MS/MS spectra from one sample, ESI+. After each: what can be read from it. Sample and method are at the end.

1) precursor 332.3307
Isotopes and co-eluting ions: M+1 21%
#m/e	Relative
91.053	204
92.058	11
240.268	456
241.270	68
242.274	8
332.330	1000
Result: Benzyl-dimethyl-tetradecylammonium, CCCCCCCCCCCCCC[N+](C)(C)Cc1ccccc1 or a close isomer (C23H42N, [M]+). Likely class: Benzene and substituted derivatives. It comes off at 6.4 min. CE 15.
Peak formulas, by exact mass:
- m/z 332.330 precursor
- m/z 240.268 C16H34N+
- m/z 91.053 C7H7+
Structure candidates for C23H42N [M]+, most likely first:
- 48% Benzyl-dimethyl-tetradecylammonium, CCCCCCCCCCCCCC[N+](C)(C)Cc1ccccc1
- 52% other

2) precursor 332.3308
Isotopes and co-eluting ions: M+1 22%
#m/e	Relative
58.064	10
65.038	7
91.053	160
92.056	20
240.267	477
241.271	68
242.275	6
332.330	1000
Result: Benzyl-dimethyl-tetradecylammonium, CCCCCCCCCCCCCC[N+](C)(C)Cc1ccccc1 or a close isomer (C23H42N, [M]+). Likely class: Benzene and substituted derivatives. It comes off at 6.4 min. CE 15.
Peak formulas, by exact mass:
- m/z 332.330 precursor
- m/z 240.267 C16H34N+
- m/z 91.053 C7H7+
Structure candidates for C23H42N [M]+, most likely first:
- 48% Benzyl-dimethyl-tetradecylammonium, CCCCCCCCCCCCCC[N+](C)(C)Cc1ccccc1
- 52% other

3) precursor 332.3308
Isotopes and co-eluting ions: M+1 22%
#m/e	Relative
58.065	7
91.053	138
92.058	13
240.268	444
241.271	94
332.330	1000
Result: Benzyl-dimethyl-tetradecylammonium, CCCCCCCCCCCCCC[N+](C)(C)Cc1ccccc1 or a close isomer (C23H42N, [M]+). Likely class: Benzene and substituted derivatives. It comes off at 6.4 min. CE 15.
Peak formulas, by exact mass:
- m/z 332.330 precursor
- m/z 240.268 C16H34N+
- m/z 91.053 C7H7+
Structure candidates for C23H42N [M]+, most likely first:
- 48% Benzyl-dimethyl-tetradecylammonium, CCCCCCCCCCCCCC[N+](C)(C)Cc1ccccc1
- 52% other

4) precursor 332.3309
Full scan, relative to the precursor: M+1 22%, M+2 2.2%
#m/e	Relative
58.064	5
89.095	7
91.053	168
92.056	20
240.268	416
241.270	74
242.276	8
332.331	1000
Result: Benzyl-dimethyl-tetradecylammonium, CCCCCCCCCCCCCC[N+](C)(C)Cc1ccccc1 or a close isomer (C23H42N, [M]+). Likely class: Benzene and substituted derivatives. It comes off at 6.4 min. CE 15.
Peak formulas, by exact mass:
- m/z 332.331 precursor
- m/z 240.268 C16H34N+
- m/z 91.053 C7H7+
Structure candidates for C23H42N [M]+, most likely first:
- 48% Benzyl-dimethyl-tetradecylammonium, CCCCCCCCCCCCCC[N+](C)(C)Cc1ccccc1
- 52% other

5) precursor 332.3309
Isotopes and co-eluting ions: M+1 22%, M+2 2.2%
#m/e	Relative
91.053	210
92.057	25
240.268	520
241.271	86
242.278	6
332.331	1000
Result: Benzyl-dimethyl-tetradecylammonium, CCCCCCCCCCCCCC[N+](C)(C)Cc1ccccc1 or a close isomer (C23H42N, [M]+). Likely class: Benzene and substituted derivatives. It comes off at 6.4 min. CE 15.
Peak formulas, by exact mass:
- m/z 332.331 precursor
- m/z 240.268 C16H34N+
- m/z 91.053 C7H7+
Structure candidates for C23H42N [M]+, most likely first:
- 48% Benzyl-dimethyl-tetradecylammonium, CCCCCCCCCCCCCC[N+](C)(C)Cc1ccccc1
- 52% other

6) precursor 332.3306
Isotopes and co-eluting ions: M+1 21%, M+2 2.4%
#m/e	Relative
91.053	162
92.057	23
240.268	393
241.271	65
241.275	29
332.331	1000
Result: Benzyl-dimethyl-tetradecylammonium, CCCCCCCCCCCCCC[N+](C)(C)Cc1ccccc1 or a close isomer (C23H42N, [M]+). Likely class: Benzene and substituted derivatives. It comes off at 6.4 min. CE 15.
Peak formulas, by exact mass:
- m/z 332.331 precursor
- m/z 240.268 C16H34N+
- m/z 91.053 C7H7+
Structure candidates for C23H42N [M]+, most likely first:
- 48% Benzyl-dimethyl-tetradecylammonium, CCCCCCCCCCCCCC[N+](C)(C)Cc1ccccc1
- 52% other

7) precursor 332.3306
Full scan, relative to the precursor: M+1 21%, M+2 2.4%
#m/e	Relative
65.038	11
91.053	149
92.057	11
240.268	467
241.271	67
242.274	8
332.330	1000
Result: Benzyl-dimethyl-tetradecylammonium, CCCCCCCCCCCCCC[N+](C)(C)Cc1ccccc1 or a close isomer (C23H42N, [M]+). Likely class: Benzene and substituted derivatives. It comes off at 6.5 min. CE 15.
Peak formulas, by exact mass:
- m/z 332.330 precursor
- m/z 240.268 C16H34N+
- m/z 91.053 C7H7+
Structure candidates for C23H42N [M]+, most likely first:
- 48% Benzyl-dimethyl-tetradecylammonium, CCCCCCCCCCCCCC[N+](C)(C)Cc1ccccc1
- 52% other

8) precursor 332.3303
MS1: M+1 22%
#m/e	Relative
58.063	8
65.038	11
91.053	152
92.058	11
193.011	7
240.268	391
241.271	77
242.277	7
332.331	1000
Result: Benzyl-dimethyl-tetradecylammonium, CCCCCCCCCCCCCC[N+](C)(C)Cc1ccccc1 or a close isomer (C23H42N, [M]+). Likely class: Benzene and substituted derivatives. It comes off at 6.5 min. CE 15.
Peak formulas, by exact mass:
- m/z 332.331 precursor
- m/z 240.268 C16H34N+
- m/z 91.053 C7H7+
Structure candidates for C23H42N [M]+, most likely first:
- 48% Benzyl-dimethyl-tetradecylammonium, CCCCCCCCCCCCCC[N+](C)(C)Cc1ccccc1
- 52% other

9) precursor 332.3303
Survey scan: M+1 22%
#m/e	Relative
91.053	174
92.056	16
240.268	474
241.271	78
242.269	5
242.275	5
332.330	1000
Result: Benzyl-dimethyl-tetradecylammonium, CCCCCCCCCCCCCC[N+](C)(C)Cc1ccccc1 or a close isomer (C23H42N, [M]+). Likely class: Benzene and substituted derivatives. It comes off at 6.5 min. CE 15.
Peak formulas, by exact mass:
- m/z 332.330 precursor
- m/z 240.268 C16H34N+
- m/z 91.053 C7H7+
Structure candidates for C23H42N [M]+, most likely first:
- 48% Benzyl-dimethyl-tetradecylammonium, CCCCCCCCCCCCCC[N+](C)(C)Cc1ccccc1
- 52% other

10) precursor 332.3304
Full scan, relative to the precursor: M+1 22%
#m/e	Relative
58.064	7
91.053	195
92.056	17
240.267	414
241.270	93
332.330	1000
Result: Benzyl-dimethyl-tetradecylammonium, CCCCCCCCCCCCCC[N+](C)(C)Cc1ccccc1 or a close isomer (C23H42N, [M]+). Likely class: Benzene and substituted derivatives. It comes off at 6.5 min. CE 15.
Peak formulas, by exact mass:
- m/z 332.330 precursor
- m/z 240.267 C16H34N+
- m/z 91.053 C7H7+
Structure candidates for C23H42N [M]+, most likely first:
- 48% Benzyl-dimethyl-tetradecylammonium, CCCCCCCCCCCCCC[N+](C)(C)Cc1ccccc1
- 52% other

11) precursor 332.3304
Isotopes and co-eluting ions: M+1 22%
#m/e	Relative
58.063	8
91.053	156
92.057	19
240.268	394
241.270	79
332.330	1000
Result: Benzyl-dimethyl-tetradecylammonium, CCCCCCCCCCCCCC[N+](C)(C)Cc1ccccc1 or a close isomer (C23H42N, [M]+). Likely class: Benzene and substituted derivatives. It comes off at 6.5 min. CE 15.
Peak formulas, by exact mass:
- m/z 332.330 precursor
- m/z 240.268 C16H34N+
- m/z 91.053 C7H7+
Structure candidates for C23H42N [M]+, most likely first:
- 48% Benzyl-dimethyl-tetradecylammonium, CCCCCCCCCCCCCC[N+](C)(C)Cc1ccccc1
- 52% other

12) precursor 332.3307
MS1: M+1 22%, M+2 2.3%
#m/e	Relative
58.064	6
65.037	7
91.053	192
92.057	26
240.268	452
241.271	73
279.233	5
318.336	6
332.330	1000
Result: Benzyl-dimethyl-tetradecylammonium, CCCCCCCCCCCCCC[N+](C)(C)Cc1ccccc1 or a close isomer (C23H42N, [M]+). Likely class: Benzene and substituted derivatives. It comes off at 6.6 min. CE 15.
Peak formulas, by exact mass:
- m/z 332.330 precursor
- m/z 240.268 C16H34N+
- m/z 91.053 C7H7+
Structure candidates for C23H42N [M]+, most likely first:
- 48% Benzyl-dimethyl-tetradecylammonium, CCCCCCCCCCCCCC[N+](C)(C)Cc1ccccc1
- 52% other

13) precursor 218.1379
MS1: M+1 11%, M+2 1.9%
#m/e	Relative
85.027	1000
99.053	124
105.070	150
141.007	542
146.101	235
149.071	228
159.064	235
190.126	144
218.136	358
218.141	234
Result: Ion formula C10H20NO4+; adduct and structure open. It comes off at 6.6 min. CE 15.
Peak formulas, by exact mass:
- m/z 218.136 precursor
- m/z 159.064 C7H11O4+
- m/z 105.070 C8H9+
- m/z 85.027 C4H5O2+

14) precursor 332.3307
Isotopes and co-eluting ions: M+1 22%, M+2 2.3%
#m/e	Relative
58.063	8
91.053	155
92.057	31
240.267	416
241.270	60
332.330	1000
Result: Benzyl-dimethyl-tetradecylammonium, CCCCCCCCCCCCCC[N+](C)(C)Cc1ccccc1 or a close isomer (C23H42N, [M]+). Likely class: Benzene and substituted derivatives. It comes off at 6.6 min. CE 15.
Peak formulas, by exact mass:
- m/z 332.330 precursor
- m/z 240.267 C16H34N+
- m/z 91.053 C7H7+
Structure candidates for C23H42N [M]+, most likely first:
- 48% Benzyl-dimethyl-tetradecylammonium, CCCCCCCCCCCCCC[N+](C)(C)Cc1ccccc1
- 52% other

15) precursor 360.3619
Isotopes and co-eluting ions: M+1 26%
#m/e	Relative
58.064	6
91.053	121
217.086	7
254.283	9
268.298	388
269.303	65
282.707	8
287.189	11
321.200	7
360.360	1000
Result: Cetalkonium, CCCCCCCCCCCCCCCC[N+](C)(C)Cc1ccccc1 or a close isomer (C25H46N, [M]+). Likely class: Benzene and substituted derivatives. It comes off at 6.6 min. CE 15.
Peak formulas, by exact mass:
- m/z 360.360 precursor
- m/z 268.298 C18H38N+
- m/z 91.053 C7H7+
Structure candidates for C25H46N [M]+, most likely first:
- 48% Cetalkonium, CCCCCCCCCCCCCCCC[N+](C)(C)Cc1ccccc1
- 52% other

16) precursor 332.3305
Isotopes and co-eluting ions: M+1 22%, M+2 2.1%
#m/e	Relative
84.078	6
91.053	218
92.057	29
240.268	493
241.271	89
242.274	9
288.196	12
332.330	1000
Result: Benzyl-dimethyl-tetradecylammonium, CCCCCCCCCCCCCC[N+](C)(C)Cc1ccccc1 or a close isomer (C23H42N, [M]+). Likely class: Benzene and substituted derivatives. It comes off at 6.6 min. CE 15.
Peak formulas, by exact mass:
- m/z 332.330 precursor
- m/z 240.268 C16H34N+
- m/z 91.053 C7H7+
Structure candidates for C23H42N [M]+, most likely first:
- 48% Benzyl-dimethyl-tetradecylammonium, CCCCCCCCCCCCCC[N+](C)(C)Cc1ccccc1
- 52% other

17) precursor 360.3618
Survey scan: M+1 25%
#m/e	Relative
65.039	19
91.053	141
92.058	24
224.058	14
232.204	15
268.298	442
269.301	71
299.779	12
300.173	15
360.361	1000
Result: Cetalkonium, CCCCCCCCCCCCCCCC[N+](C)(C)Cc1ccccc1 or a close isomer (C25H46N, [M]+). Likely class: Benzene and substituted derivatives. It comes off at 6.6 min. CE 15.
Peak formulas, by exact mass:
- m/z 360.361 precursor
- m/z 268.298 C18H38N+
- m/z 91.053 C7H7+
- m/z 65.039 C5H5+
Structure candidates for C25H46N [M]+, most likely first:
- 47% Cetalkonium, CCCCCCCCCCCCCCCC[N+](C)(C)Cc1ccccc1
- 53% other

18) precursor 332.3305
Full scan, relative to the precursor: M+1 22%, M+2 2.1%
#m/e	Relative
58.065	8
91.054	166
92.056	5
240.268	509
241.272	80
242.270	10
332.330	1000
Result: Benzyl-dimethyl-tetradecylammonium, CCCCCCCCCCCCCC[N+](C)(C)Cc1ccccc1 or a close isomer (C23H42N, [M]+). Likely class: Benzene and substituted derivatives. It comes off at 6.6 min. CE 15.
Peak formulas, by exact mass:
- m/z 332.330 precursor
- m/z 240.268 C16H34N+
- m/z 91.054 C7H7+
Structure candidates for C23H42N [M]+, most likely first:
- 48% Benzyl-dimethyl-tetradecylammonium, CCCCCCCCCCCCCC[N+](C)(C)Cc1ccccc1
- 52% other

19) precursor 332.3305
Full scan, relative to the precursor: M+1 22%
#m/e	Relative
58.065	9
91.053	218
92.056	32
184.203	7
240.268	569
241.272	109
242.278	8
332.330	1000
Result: Benzyl-dimethyl-tetradecylammonium, CCCCCCCCCCCCCC[N+](C)(C)Cc1ccccc1 or a close isomer (C23H42N, [M]+). Likely class: Benzene and substituted derivatives. It comes off at 6.6 min. CE 15.
Peak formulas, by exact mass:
- m/z 332.330 precursor
- m/z 240.268 C16H34N+
- m/z 91.053 C7H7+
Structure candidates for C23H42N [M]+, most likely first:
- 48% Benzyl-dimethyl-tetradecylammonium, CCCCCCCCCCCCCC[N+](C)(C)Cc1ccccc1
- 52% other

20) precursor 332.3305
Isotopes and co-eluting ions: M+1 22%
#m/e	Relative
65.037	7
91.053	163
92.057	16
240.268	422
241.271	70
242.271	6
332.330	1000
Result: Benzyl-dimethyl-tetradecylammonium, CCCCCCCCCCCCCC[N+](C)(C)Cc1ccccc1 or a close isomer (C23H42N, [M]+). Likely class: Benzene and substituted derivatives. It comes off at 6.6 min. CE 15.
Peak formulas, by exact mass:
- m/z 332.330 precursor
- m/z 240.268 C16H34N+
- m/z 91.053 C7H7+
Structure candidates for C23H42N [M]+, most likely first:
- 48% Benzyl-dimethyl-tetradecylammonium, CCCCCCCCCCCCCC[N+](C)(C)Cc1ccccc1
- 52% other

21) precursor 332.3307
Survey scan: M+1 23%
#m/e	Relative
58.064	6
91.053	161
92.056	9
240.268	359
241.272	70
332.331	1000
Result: Benzyl-dimethyl-tetradecylammonium, CCCCCCCCCCCCCC[N+](C)(C)Cc1ccccc1 or a close isomer (C23H42N, [M]+). Likely class: Benzene and substituted derivatives. It comes off at 6.7 min. CE 15.
Peak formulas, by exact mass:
- m/z 332.331 precursor
- m/z 240.268 C16H34N+
- m/z 91.053 C7H7+
Structure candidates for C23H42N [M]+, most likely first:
- 48% Benzyl-dimethyl-tetradecylammonium, CCCCCCCCCCCCCC[N+](C)(C)Cc1ccccc1
- 52% other

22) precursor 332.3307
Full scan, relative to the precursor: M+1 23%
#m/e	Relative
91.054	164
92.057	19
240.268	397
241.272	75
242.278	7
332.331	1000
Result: Benzyl-dimethyl-tetradecylammonium, CCCCCCCCCCCCCC[N+](C)(C)Cc1ccccc1 or a close isomer (C23H42N, [M]+). Likely class: Benzene and substituted derivatives. It comes off at 6.7 min. CE 15.
Peak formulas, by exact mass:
- m/z 332.331 precursor
- m/z 240.268 C16H34N+
- m/z 91.054 C7H7+
Structure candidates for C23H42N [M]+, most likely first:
- 48% Benzyl-dimethyl-tetradecylammonium, CCCCCCCCCCCCCC[N+](C)(C)Cc1ccccc1
- 52% other

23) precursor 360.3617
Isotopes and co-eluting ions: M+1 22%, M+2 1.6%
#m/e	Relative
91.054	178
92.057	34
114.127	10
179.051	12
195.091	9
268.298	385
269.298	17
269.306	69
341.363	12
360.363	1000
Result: Cetalkonium, CCCCCCCCCCCCCCCC[N+](C)(C)Cc1ccccc1 or a close isomer (C25H46N, [M]+). Likely class: Benzene and substituted derivatives. It comes off at 6.7 min. CE 15.
Peak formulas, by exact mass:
- m/z 360.363 precursor
- m/z 268.298 C18H38N+
- m/z 91.054 C7H7+
Structure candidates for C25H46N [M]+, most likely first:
- 47% Cetalkonium, CCCCCCCCCCCCCCCC[N+](C)(C)Cc1ccccc1
- 53% other

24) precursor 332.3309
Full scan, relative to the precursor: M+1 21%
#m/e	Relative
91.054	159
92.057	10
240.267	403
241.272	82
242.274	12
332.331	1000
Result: Benzyl-dimethyl-tetradecylammonium, CCCCCCCCCCCCCC[N+](C)(C)Cc1ccccc1 or a close isomer (C23H42N, [M]+). Likely class: Benzene and substituted derivatives. It comes off at 6.7 min. CE 15.
Peak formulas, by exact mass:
- m/z 332.331 precursor
- m/z 240.267 C16H34N+
- m/z 91.054 C7H7+
Structure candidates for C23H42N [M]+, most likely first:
- 48% Benzyl-dimethyl-tetradecylammonium, CCCCCCCCCCCCCC[N+](C)(C)Cc1ccccc1
- 52% other

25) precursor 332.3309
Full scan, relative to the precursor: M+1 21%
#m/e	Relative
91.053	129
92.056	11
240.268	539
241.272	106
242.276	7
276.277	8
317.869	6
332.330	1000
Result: Benzyl-dimethyl-tetradecylammonium, CCCCCCCCCCCCCC[N+](C)(C)Cc1ccccc1 or a close isomer (C23H42N, [M]+). Likely class: Benzene and substituted derivatives. It comes off at 6.7 min. CE 15.
Peak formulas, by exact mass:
- m/z 332.330 precursor
- m/z 240.268 C16H34N+
- m/z 91.053 C7H7+
Structure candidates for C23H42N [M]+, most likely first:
- 48% Benzyl-dimethyl-tetradecylammonium, CCCCCCCCCCCCCC[N+](C)(C)Cc1ccccc1
- 52% other

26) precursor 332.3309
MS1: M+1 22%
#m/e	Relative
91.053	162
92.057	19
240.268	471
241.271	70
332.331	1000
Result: Benzyl-dimethyl-tetradecylammonium, CCCCCCCCCCCCCC[N+](C)(C)Cc1ccccc1 or a close isomer (C23H42N, [M]+). Likely class: Benzene and substituted derivatives. It comes off at 6.7 min. CE 15.
Peak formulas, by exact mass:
- m/z 332.331 precursor
- m/z 240.268 C16H34N+
- m/z 91.053 C7H7+
Structure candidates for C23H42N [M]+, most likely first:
- 48% Benzyl-dimethyl-tetradecylammonium, CCCCCCCCCCCCCC[N+](C)(C)Cc1ccccc1
- 52% other

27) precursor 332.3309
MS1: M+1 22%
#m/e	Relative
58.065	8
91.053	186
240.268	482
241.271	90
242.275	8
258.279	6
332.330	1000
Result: Benzyl-dimethyl-tetradecylammonium, CCCCCCCCCCCCCC[N+](C)(C)Cc1ccccc1 or a close isomer (C23H42N, [M]+). Likely class: Benzene and substituted derivatives. It comes off at 6.8 min. CE 15.
Peak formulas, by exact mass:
- m/z 332.330 precursor
- m/z 240.268 C16H34N+
- m/z 91.053 C7H7+
Structure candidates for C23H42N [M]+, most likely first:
- 48% Benzyl-dimethyl-tetradecylammonium, CCCCCCCCCCCCCC[N+](C)(C)Cc1ccccc1
- 52% other

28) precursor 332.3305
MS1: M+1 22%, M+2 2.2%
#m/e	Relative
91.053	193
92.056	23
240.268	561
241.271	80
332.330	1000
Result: Benzyl-dimethyl-tetradecylammonium, CCCCCCCCCCCCCC[N+](C)(C)Cc1ccccc1 or a close isomer (C23H42N, [M]+). Likely class: Benzene and substituted derivatives. It comes off at 6.8 min. CE 15.
Peak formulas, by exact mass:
- m/z 332.330 precursor
- m/z 240.268 C16H34N+
- m/z 91.053 C7H7+
Structure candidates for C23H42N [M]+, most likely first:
- 48% Benzyl-dimethyl-tetradecylammonium, CCCCCCCCCCCCCC[N+](C)(C)Cc1ccccc1
- 52% other

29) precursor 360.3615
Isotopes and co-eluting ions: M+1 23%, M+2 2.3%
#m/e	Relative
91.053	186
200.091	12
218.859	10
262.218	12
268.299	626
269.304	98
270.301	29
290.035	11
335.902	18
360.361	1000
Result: Cetalkonium, CCCCCCCCCCCCCCCC[N+](C)(C)Cc1ccccc1 or a close isomer (C25H46N, [M]+). Likely class: Benzene and substituted derivatives. It comes off at 6.8 min. CE 15.
Peak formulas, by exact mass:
- m/z 360.361 precursor
- m/z 268.299 C18H38N+
- m/z 91.053 C7H7+
Structure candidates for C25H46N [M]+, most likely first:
- 48% Cetalkonium, CCCCCCCCCCCCCCCC[N+](C)(C)Cc1ccccc1
- 52% other

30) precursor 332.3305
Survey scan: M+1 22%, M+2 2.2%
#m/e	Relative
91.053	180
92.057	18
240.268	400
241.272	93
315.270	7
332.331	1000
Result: Benzyl-dimethyl-tetradecylammonium, CCCCCCCCCCCCCC[N+](C)(C)Cc1ccccc1 or a close isomer (C23H42N, [M]+). Likely class: Benzene and substituted derivatives. It comes off at 6.8 min. CE 15.
Peak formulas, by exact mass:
- m/z 332.331 precursor
- m/z 240.268 C16H34N+
- m/z 91.053 C7H7+
Structure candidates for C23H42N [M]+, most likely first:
- 48% Benzyl-dimethyl-tetradecylammonium, CCCCCCCCCCCCCC[N+](C)(C)Cc1ccccc1
- 52% other

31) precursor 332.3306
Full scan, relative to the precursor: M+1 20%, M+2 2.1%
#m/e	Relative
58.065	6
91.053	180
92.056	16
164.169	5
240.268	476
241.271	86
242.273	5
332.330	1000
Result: Benzyl-dimethyl-tetradecylammonium, CCCCCCCCCCCCCC[N+](C)(C)Cc1ccccc1 or a close isomer (C23H42N, [M]+). Likely class: Benzene and substituted derivatives. It comes off at 6.8 min. CE 15.
Peak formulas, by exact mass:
- m/z 332.330 precursor
- m/z 240.268 C16H34N+
- m/z 91.053 C7H7+
Structure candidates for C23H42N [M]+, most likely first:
- 48% Benzyl-dimethyl-tetradecylammonium, CCCCCCCCCCCCCC[N+](C)(C)Cc1ccccc1
- 52% other

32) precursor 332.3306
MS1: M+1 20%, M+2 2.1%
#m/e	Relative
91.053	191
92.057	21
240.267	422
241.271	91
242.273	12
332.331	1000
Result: Benzyl-dimethyl-tetradecylammonium, CCCCCCCCCCCCCC[N+](C)(C)Cc1ccccc1 or a close isomer (C23H42N, [M]+). Likely class: Benzene and substituted derivatives. It comes off at 6.8 min. CE 15.
Peak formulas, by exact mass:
- m/z 332.331 precursor
- m/z 240.267 C16H34N+
- m/z 91.053 C7H7+
Structure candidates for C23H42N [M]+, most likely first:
- 48% Benzyl-dimethyl-tetradecylammonium, CCCCCCCCCCCCCC[N+](C)(C)Cc1ccccc1
- 52% other

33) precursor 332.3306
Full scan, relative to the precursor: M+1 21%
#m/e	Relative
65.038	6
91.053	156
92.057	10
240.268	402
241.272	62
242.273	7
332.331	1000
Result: Benzyl-dimethyl-tetradecylammonium, CCCCCCCCCCCCCC[N+](C)(C)Cc1ccccc1 or a close isomer (C23H42N, [M]+). Likely class: Benzene and substituted derivatives. It comes off at 6.8 min. CE 15.
Peak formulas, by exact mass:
- m/z 332.331 precursor
- m/z 240.268 C16H34N+
- m/z 91.053 C7H7+
Structure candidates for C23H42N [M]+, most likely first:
- 48% Benzyl-dimethyl-tetradecylammonium, CCCCCCCCCCCCCC[N+](C)(C)Cc1ccccc1
- 52% other

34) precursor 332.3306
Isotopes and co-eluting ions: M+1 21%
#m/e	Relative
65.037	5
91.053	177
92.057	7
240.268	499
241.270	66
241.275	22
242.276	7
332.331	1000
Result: Benzyl-dimethyl-tetradecylammonium, CCCCCCCCCCCCCC[N+](C)(C)Cc1ccccc1 or a close isomer (C23H42N, [M]+). Likely class: Benzene and substituted derivatives. It comes off at 6.9 min. CE 15.
Peak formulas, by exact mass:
- m/z 332.331 precursor
- m/z 240.268 C16H34N+
- m/z 91.053 C7H7+
Structure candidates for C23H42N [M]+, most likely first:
- 48% Benzyl-dimethyl-tetradecylammonium, CCCCCCCCCCCCCC[N+](C)(C)Cc1ccccc1
- 52% other

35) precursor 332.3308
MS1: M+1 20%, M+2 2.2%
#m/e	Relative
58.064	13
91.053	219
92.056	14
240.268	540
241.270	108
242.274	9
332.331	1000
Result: Benzyl-dimethyl-tetradecylammonium, CCCCCCCCCCCCCC[N+](C)(C)Cc1ccccc1 or a close isomer (C23H42N, [M]+). Likely class: Benzene and substituted derivatives. It comes off at 6.9 min. CE 15.
Peak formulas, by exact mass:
- m/z 332.331 precursor
- m/z 240.268 C16H34N+
- m/z 91.053 C7H7+
Structure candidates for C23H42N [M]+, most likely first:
- 48% Benzyl-dimethyl-tetradecylammonium, CCCCCCCCCCCCCC[N+](C)(C)Cc1ccccc1
- 52% other

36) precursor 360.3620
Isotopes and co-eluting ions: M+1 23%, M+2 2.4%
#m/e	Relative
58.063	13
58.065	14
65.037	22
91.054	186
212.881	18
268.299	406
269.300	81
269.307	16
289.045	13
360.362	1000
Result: Cetalkonium, CCCCCCCCCCCCCCCC[N+](C)(C)Cc1ccccc1 or a close isomer (C25H46N, [M]+). Likely class: Benzene and substituted derivatives. It comes off at 6.9 min. CE 15.
Peak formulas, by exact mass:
- m/z 360.362 precursor
- m/z 268.299 C18H38N+
- m/z 91.054 C7H7+
- m/z 65.037 C5H5+
Structure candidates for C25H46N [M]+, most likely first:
- 48% Cetalkonium, CCCCCCCCCCCCCCCC[N+](C)(C)Cc1ccccc1
- 52% other

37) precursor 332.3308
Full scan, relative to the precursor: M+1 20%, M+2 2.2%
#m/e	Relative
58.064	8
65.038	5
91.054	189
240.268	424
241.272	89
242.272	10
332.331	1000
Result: Benzyl-dimethyl-tetradecylammonium, CCCCCCCCCCCCCC[N+](C)(C)Cc1ccccc1 or a close isomer (C23H42N, [M]+). Likely class: Benzene and substituted derivatives. It comes off at 6.9 min. CE 15.
Peak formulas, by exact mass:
- m/z 332.331 precursor
- m/z 240.268 C16H34N+
- m/z 91.054 C7H7+
Structure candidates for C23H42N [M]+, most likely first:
- 48% Benzyl-dimethyl-tetradecylammonium, CCCCCCCCCCCCCC[N+](C)(C)Cc1ccccc1
- 52% other

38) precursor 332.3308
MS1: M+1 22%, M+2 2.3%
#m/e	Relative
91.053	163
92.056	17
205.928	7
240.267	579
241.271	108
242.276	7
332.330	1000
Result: Benzyl-dimethyl-tetradecylammonium, CCCCCCCCCCCCCC[N+](C)(C)Cc1ccccc1 or a close isomer (C23H42N, [M]+). Likely class: Benzene and substituted derivatives. It comes off at 6.9 min. CE 15.
Peak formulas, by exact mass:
- m/z 332.330 precursor
- m/z 240.267 C16H34N+
- m/z 91.053 C7H7+
Structure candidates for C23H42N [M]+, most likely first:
- 48% Benzyl-dimethyl-tetradecylammonium, CCCCCCCCCCCCCC[N+](C)(C)Cc1ccccc1
- 52% other

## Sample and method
Mass spectrometer: Waters SYNAPT G2-S
